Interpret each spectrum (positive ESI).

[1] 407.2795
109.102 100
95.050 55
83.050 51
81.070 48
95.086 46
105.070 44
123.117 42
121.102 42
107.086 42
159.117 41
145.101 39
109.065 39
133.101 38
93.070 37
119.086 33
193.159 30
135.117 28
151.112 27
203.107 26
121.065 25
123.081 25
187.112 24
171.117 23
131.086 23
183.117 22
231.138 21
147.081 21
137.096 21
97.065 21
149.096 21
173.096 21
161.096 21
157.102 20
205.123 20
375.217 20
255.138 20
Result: Ion formula C24H39O5+; adduct and structure open. tR 613 s.
Peaks:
- 81.070 C6H9+
- 83.050 C5H7O+
- 93.070 C7H9+
- 95.050 C6H7O+
- 95.086 C7H11+
- 97.065 C6H9O+
- 105.070 C8H9+
- 107.086 C8H11+
- 109.065 C7H9O+
- 109.102 C8H13+
- 119.086 C9H11+
- 121.065 C8H9O+
- 121.102 C9H13+
- 123.081 C8H11O+
- 123.117 C9H15+
- 131.086 C10H11+
- 133.101 C10H13+
- 135.117 C10H15+
- 137.096 C9H13O+
- 145.101 C11H13+
- 147.081 C10H11O+
- 149.096 C10H13O+
- 151.112 C10H15O+
- 157.102 C12H13+
- 159.117 C12H15+
- 161.096 C11H13O+
- 171.117 C13H15+
- 173.096 C12H13O+
- 183.117 C14H15+
- 187.112 C13H15O+
- 193.159 C13H21O+
- 203.107 C13H15O2+
- 205.123 C13H17O2+
- 231.138 C15H19O2+

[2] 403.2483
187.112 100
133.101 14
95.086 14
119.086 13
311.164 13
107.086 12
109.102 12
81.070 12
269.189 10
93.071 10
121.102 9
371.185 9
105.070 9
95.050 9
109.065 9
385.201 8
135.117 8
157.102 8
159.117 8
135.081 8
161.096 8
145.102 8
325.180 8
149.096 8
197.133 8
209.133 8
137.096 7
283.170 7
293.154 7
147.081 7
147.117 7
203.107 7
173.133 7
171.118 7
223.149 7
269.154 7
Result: Ion formula C24H35O5+; adduct and structure open. tR 610 s.
Peaks:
- 81.070 C6H9+
- 93.071 C7H9+
- 95.050 C6H7O+
- 95.086 C7H11+
- 105.070 C8H9+
- 107.086 C8H11+
- 109.065 C7H9O+
- 109.102 C8H13+
- 119.086 C9H11+
- 121.102 C9H13+
- 133.101 C10H13+
- 135.081 C9H11O+
- 135.117 C10H15+
- 137.096 C9H13O+
- 145.102 C11H13+
- 147.081 C10H11O+
- 147.117 C11H15+
- 149.096 C10H13O+
- 157.102 C12H13+
- 159.117 C12H15+
- 161.096 C11H13O+
- 171.118 C13H15+
- 173.133 C13H17+
- 187.112 C13H15O+
- 197.133 C15H17+
- 203.107 C13H15O2+
- 209.133 C16H17+
- 223.149 C17H19+
- 269.154 C18H21O2+
- 283.170 C19H23O2+
- 325.180 C21H25O3+ (C3H10O2 lost)

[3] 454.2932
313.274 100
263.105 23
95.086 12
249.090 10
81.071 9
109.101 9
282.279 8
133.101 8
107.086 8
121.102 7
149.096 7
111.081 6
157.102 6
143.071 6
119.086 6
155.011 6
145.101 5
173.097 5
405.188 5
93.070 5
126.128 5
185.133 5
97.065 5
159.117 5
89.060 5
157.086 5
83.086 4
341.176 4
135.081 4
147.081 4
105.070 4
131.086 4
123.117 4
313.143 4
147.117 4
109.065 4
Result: [M+H]+ of LPE 16:0, C21H44NO7P (rule-based lipid annotation). Branching and the place of the chain on the backbone are not determined. tR 611 s.
Peaks:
- 81.071 C6H9+
- 83.086 C6H11+
- 89.060 C4H9O2+
- 93.070 C7H9+
- 95.086 C7H11+
- 97.065 C6H9O+
- 105.070 C8H9+
- 107.086 C8H11+
- 109.101 C8H13+
- 111.081 C7H11O+
- 119.086 C9H11+
- 121.102 C9H13+
- 123.117 C9H15+
- 126.128 C8H16N+
- 131.086 C10H11+
- 133.101 C10H13+
- 135.081 C9H11O+
- 143.071 C7H11O3+
- 145.101 C11H13+
- 147.081 C10H11O+
- 147.117 C11H15+
- 149.096 C10H13O+
- 155.011 C3H8O5P+
- 157.086 C8H13O3+
- 157.102 C12H13+
- 159.117 C12H15+
- 173.097 C12H13O+
- 185.133 C14H17+
- 249.090 C10H18O5P+
- 313.274 C19H37O3+

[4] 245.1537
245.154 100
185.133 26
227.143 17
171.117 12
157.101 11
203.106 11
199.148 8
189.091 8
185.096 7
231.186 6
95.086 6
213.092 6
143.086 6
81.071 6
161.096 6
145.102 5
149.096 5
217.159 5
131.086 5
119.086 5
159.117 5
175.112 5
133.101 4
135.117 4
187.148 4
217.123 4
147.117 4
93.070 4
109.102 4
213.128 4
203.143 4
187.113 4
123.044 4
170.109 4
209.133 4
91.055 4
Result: Ion formula C16H21O2+; adduct and structure open. tR 612 s.
Peaks:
- 81.071 C6H9+
- 91.055 C7H7+
- 93.070 C7H9+
- 95.086 C7H11+
- 109.102 C8H13+
- 119.086 C9H11+
- 123.044 C7H7O2+
- 131.086 C10H11+
- 133.101 C10H13+
- 135.117 C10H15+
- 143.086 C11H11+
- 145.102 C11H13+
- 147.117 C11H15+ (C5H6O2 lost)
- 149.096 C10H13O+ (C6H8O lost)
- 157.101 C12H13+ (C4H8O2 lost)
- 159.117 C12H15+ (C4H6O2 lost)
- 161.096 C11H13O+ (C5H8O lost)
- 170.109 C13H14+•
- 171.117 C13H15+ (C3H6O2 lost)
- 175.112 C12H15O+ (C4H6O lost)
- 185.096 C13H13O+ (C3H8O lost)
- 185.133 C14H17+ (C2H4O2 lost)
- 187.113 C13H15O+ (C3H6O lost)
- 187.148 C14H19+ (C2H2O2 lost)
- 189.091 C12H13O2+ (C4H8 lost)
- 199.148 C15H19+ (CH2O2 lost)
- 203.106 C13H15O2+ (C3H6 lost)
- 203.143 C14H19O+ (C2H2O lost)
- 209.133 C16H17+ (2 H2O lost)
- 213.128 C15H17O+ (CH4O lost)
- 217.123 C14H17O2+ (C2H4 lost)
- 217.159 C15H21O+ (CO lost)
- 245.154 C16H21O2+ precursor

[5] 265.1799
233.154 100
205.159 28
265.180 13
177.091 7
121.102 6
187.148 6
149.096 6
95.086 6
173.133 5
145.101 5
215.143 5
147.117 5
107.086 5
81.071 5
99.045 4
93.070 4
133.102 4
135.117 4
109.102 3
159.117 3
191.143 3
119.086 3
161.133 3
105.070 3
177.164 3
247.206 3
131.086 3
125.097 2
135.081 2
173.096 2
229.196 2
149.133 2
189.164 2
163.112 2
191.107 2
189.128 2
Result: Likely formula C16H24O3 ([M+H]+, ion C16H25O3+). tR 611 s.
Peaks:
- 81.071 C6H9+
- 93.070 C7H9+
- 95.086 C7H11+
- 99.045 C5H7O2+
- 107.086 C8H11+
- 121.102 C9H13+
- 133.102 C10H13+
- 135.117 C10H15+
- 145.101 C11H13+
- 147.117 C11H15+
- 149.096 C10H13O+
- 173.133 C13H17+ (C3H8O3 lost)
- 177.091 C11H13O2+ (C5H12O lost)
- 187.148 C14H19+ (C2H6O3 lost)
- 205.159 C14H21O+ (C2H4O2 lost)
- 215.143 C15H19O+ (CH6O2 lost)
- 233.154 C15H21O2+ (CH4O lost)
- 265.180 C16H25O3+ precursor

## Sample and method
Source given for the study: environmental samples
Acquired on: Q Exactive
Preparation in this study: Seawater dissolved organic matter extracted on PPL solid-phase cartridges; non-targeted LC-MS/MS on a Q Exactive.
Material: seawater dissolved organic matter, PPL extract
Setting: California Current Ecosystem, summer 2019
Extract: PPL solid-phase extraction
Project: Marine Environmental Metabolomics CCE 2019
